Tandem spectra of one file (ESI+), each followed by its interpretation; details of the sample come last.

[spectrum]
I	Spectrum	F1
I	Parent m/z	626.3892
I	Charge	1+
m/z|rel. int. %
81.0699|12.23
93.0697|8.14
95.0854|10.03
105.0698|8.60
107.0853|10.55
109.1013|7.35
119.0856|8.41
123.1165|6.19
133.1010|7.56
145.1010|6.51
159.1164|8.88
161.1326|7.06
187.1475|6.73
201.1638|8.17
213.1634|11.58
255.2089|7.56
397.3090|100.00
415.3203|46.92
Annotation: Ion C33H56NO10+, likely [M+NH4]+ of C33H52O10; structure open. Confidence 0.93. Retention 419 s.
Peak assignments: 81.0699: C6H9+; 93.0697: C7H9+; 95.0854: C7H11+; 105.0698: C8H9+; 107.0853: C8H11+; 109.1013: C8H13+; 119.0856: C9H11+; 123.1165: C9H15+; 133.1010: C10H13+; 145.1010: C11H13+; 159.1164: C12H15+; 161.1326: C12H17+; 187.1475: C14H19+; 201.1638: C15H21+; 213.1634: C16H21+; 397.3090: C27H41O2+; 415.3203: C27H43O3+

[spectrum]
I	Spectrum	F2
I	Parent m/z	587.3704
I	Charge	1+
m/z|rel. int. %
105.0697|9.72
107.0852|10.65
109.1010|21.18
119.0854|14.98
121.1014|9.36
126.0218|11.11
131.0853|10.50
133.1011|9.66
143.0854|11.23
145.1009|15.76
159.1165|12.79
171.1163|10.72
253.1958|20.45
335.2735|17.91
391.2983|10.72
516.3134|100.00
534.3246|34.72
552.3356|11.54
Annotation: Ion C30H55N2O7S+, likely [M+NH4]+ of C30H51NO7S; structure open. Confidence 0.96. Retention 402 s.
Peak assignments: 105.0697: C8H9+; 107.0852: C8H11+; 109.1010: C8H13+; 119.0854: C9H11+; 121.1014: C9H13+; 126.0218: C2H8NO3S+; 131.0853: C10H11+; 133.1011: C10H13+; 143.0854: C11H11+; 145.1009: C11H13+; 159.1165: C12H15+; 171.1163: C13H15+; 253.1958: C19H25+; 335.2735: C17H39N2O2S+; 516.3134: C30H46NO4S+; 534.3246: C30H48NO5S+; 552.3356: C30H50NO6S+

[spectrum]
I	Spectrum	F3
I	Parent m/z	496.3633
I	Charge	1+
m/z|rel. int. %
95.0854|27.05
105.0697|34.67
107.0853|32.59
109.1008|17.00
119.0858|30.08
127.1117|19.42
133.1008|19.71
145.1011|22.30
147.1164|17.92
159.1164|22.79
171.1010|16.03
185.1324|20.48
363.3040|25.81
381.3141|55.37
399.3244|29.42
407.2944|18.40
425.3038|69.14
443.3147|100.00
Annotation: Ion C28H50NO6+, likely [M+NH4]+ of C28H46O6; structure open. Confidence 0.97. Retention 396 s.
Chance of each structure for C28H46O6 [M+NH4]+: 0.13 CC(CCC(=O)C(C)(C)C(=O)O)C1CCC2C3C(O)CC4CC(O)CCC4(C)C3CC(O)C12C (in silico); 0.11 CC(CCC(=O)OCC=CCO)C1CCC2C3C(O)CC4CC(O)CCC4(C)C3CC(O)C12C; 0.04 CC(CC=CC(CO)CC(=O)O)C1CCC2C3C(O)CC4CC(O)CCC4(C)C3CC(O)C12C; 0.72 other
Peak assignments: 95.0854: C7H11+; 105.0697: C8H9+; 107.0853: C8H11+; 109.1008: C8H13+; 119.0858: C9H11+; 127.1117: C8H15O+; 133.1008: C10H13+; 145.1011: C11H13+; 147.1164: C11H15+; 159.1164: C12H15+; 171.1010: C9H15O3+; 185.1324: C14H17+; 363.3040: C27H39+; 381.3141: C27H41O+; 399.3244: C27H43O2+; 407.2944: C28H39O2+; 425.3038: C28H41O3+; 443.3147: C28H43O4+

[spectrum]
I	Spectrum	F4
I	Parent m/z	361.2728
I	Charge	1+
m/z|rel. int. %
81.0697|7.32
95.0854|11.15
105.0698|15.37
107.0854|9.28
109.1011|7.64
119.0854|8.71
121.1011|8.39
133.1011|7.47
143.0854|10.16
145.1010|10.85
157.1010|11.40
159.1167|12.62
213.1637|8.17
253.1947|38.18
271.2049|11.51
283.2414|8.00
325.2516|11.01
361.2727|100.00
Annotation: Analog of Dihydrotestosterone (CC12CCC3C(CCC4CC(=O)CCC43C)C1CCC2O); mass difference +70.0419, +C4H6O. Ion C23H37O3+, neutral C23H36O3. The formula is firmer than the structure. Retention 402 s.
Peak assignments: 81.0697: C6H9+; 95.0854: C7H11+; 105.0698: C8H9+; 107.0854: C8H11+; 109.1011: C8H13+; 119.0854: C9H11+; 121.1011: C9H13+; 133.1011: C10H13+; 143.0854: C11H11+; 145.1010: C11H13+; 157.1010: C12H13+; 159.1167: C12H15+; 213.1637: C16H21+; 271.2049: C19H27O+; 325.2516: C23H33O+; 361.2727: precursor

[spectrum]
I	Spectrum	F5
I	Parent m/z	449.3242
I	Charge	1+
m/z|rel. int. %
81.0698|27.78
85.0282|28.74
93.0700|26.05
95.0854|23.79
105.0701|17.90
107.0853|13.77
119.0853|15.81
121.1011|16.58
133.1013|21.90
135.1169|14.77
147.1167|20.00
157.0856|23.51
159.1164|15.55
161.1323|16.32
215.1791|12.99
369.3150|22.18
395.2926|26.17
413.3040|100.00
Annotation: Level 3: related to the [M+H-H2O]+ ion of cholic acid, CC(CCC(=O)O)C1CCC2C3C(O)CC4CC(O)CCC4(C)C3CC(O)C12C, with +C3H6O (+58.0419 Da). That gives C27H45O5+. The scaffold is a hypothesis. Retention 423 s.
Peak assignments: 81.0698: C6H9+; 93.0700: C7H9+; 95.0854: C7H11+; 105.0701: C8H9+; 107.0853: C8H11+; 119.0853: C9H11+; 121.1011: C9H13+; 133.1013: C10H13+; 135.1169: C10H15+; 147.1167: C11H15+; 157.0856: C8H13O3+; 159.1164: C12H15+; 161.1323: C12H17+; 215.1791: C16H23+; 395.2926: C27H39O2+; 413.3040: C27H41O3+

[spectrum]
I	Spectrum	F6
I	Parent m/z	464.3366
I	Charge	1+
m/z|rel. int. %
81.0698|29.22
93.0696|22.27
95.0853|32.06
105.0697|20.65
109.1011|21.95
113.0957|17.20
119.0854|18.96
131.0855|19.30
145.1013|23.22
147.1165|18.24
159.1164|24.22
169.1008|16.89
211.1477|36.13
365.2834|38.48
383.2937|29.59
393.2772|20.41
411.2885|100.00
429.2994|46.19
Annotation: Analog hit: 12-Ketolithocholic acid | CC(CCC(=O)O)C1CCC2C3CCC4CC(O)CCC4(C)C3CC(=O)C12C | [M+NH4]+ | delta +56.0262 | +C3H4O. So [M+NH4]+ of C27H42O5. The scaffold is a hypothesis. Retention 403 s.
Peak assignments: 81.0698: C6H9+; 93.0696: C7H9+; 95.0853: C7H11+; 105.0697: C8H9+; 109.1011: C8H13+; 119.0854: C9H11+; 131.0855: C10H11+; 145.1013: C11H13+; 147.1165: C11H15+; 159.1164: C12H15+; 211.1477: C16H19+; 365.2834: C26H37O+; 393.2772: C27H37O2+; 411.2885: C27H39O3+; 429.2994: C27H41O4+

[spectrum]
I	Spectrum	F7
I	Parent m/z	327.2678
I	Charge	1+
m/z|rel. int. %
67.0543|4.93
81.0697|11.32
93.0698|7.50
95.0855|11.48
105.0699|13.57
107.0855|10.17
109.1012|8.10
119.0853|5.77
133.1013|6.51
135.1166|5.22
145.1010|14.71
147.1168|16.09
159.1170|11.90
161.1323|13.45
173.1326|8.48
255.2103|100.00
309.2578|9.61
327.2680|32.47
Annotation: Composition C23H35O+; not identified further. Confidence 1.00. Retention 422 s.
Peak assignments: 67.0543: C5H7+; 81.0697: C6H9+; 93.0698: C7H9+; 95.0855: C7H11+; 105.0699: C8H9+; 107.0855: C8H11+; 109.1012: C8H13+; 119.0853: C9H11+; 133.1013: C10H13+; 135.1166: C10H15+; 145.1010: C11H13+; 147.1168: C11H15+; 159.1170: C12H15+; 161.1323: C12H17+; 173.1326: C13H17+; 255.2103: C19H27+; 309.2578: C23H33+; 327.2680: precursor

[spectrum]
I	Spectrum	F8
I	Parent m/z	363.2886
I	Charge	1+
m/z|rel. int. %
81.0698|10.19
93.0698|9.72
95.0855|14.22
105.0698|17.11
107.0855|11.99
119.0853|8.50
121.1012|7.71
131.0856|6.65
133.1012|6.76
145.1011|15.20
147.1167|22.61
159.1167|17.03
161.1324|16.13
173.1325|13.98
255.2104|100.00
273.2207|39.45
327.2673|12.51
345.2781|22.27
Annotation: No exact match. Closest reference: Tigogenin, CC1CCC2(OC1)OC1CC3C4CCC5CC(O)CCC5(C)C4CCC3(C)C1C2C ([M+H]+ 417.3363), shifted by -54.0470 (-C4H6). So [M+H]+ of C23H38O3. The formula is firmer than the structure. Retention 421 s.
Peak assignments: 81.0698: C6H9+; 93.0698: C7H9+; 95.0855: C7H11+; 105.0698: C8H9+; 107.0855: C8H11+; 119.0853: C9H11+; 121.1012: C9H13+; 131.0856: C10H11+; 133.1012: C10H13+; 145.1011: C11H13+; 147.1167: C11H15+; 159.1167: C12H15+; 161.1324: C12H17+; 173.1325: C13H17+; 273.2207: C19H29O+

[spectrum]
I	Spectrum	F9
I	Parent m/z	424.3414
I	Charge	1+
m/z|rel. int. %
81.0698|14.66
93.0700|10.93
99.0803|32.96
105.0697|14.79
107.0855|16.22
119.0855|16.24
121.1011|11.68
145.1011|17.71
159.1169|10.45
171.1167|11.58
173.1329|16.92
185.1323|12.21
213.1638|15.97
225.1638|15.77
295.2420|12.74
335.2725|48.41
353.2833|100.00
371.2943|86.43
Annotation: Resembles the [M+NH4]+ spectrum of trihydroxycholestanoic acid (CC(CCCC(C)C1CCC2C3C(O)CC4CC(O)CCC4(C)C3CC(O)C12C)C(=O)O, m/z 468.3684); the precursor differs by -C2H4O. Ion C25H46NO4+, neutral C25H42O4. Treat the relationship as a lead only. Retention 404 s.
Peak assignments: 81.0698: C6H9+; 93.0700: C7H9+; 105.0697: C8H9+; 107.0855: C8H11+; 119.0855: C9H11+; 121.1011: C9H13+; 145.1011: C11H13+; 159.1169: C12H15+; 171.1167: C13H15+; 173.1329: C13H17+; 185.1323: C14H17+; 213.1638: C16H21+; 225.1638: C17H21+; 335.2725: C25H35+; 353.2833: C25H37O+; 371.2943: C25H39O2+

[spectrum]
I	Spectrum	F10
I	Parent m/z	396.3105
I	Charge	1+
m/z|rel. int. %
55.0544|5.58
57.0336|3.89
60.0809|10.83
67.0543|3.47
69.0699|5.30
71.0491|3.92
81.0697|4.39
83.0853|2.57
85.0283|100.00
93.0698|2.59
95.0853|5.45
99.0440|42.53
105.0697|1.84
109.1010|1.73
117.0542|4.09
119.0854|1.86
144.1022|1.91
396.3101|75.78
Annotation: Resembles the [M+H]+ spectrum of CAR 18:2 (m/z 424.3421); the precursor differs by -C2H4. Ion C23H42NO4+, neutral C23H41NO4. The formula is firmer than the structure. Retention 395 s.
Peak assignments: 55.0544: C4H7+; 57.0336: C3H5O+; 60.0809: C3H10N+; 67.0543: C5H7+; 69.0699: C5H9+; 81.0697: C6H9+; 83.0853: C6H11+; 85.0283: C4H5O2+; 93.0698: C7H9+; 95.0853: C7H11+; 109.1010: C8H13+; 119.0854: C9H11+; 144.1022: C7H14NO2+; 396.3101: precursor

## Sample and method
Organism or sample type: Mus musculus
Acquired on: Q Exactive
Study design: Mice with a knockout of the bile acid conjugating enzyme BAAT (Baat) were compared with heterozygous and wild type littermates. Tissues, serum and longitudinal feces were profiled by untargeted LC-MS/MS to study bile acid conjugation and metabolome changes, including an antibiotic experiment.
Genotype: Baat knockout
Extract: 70% methanol
Material: gallbladder
Title: BAAT knockout mouse metabolome
Tags: Mouse, bile acid, BAAT
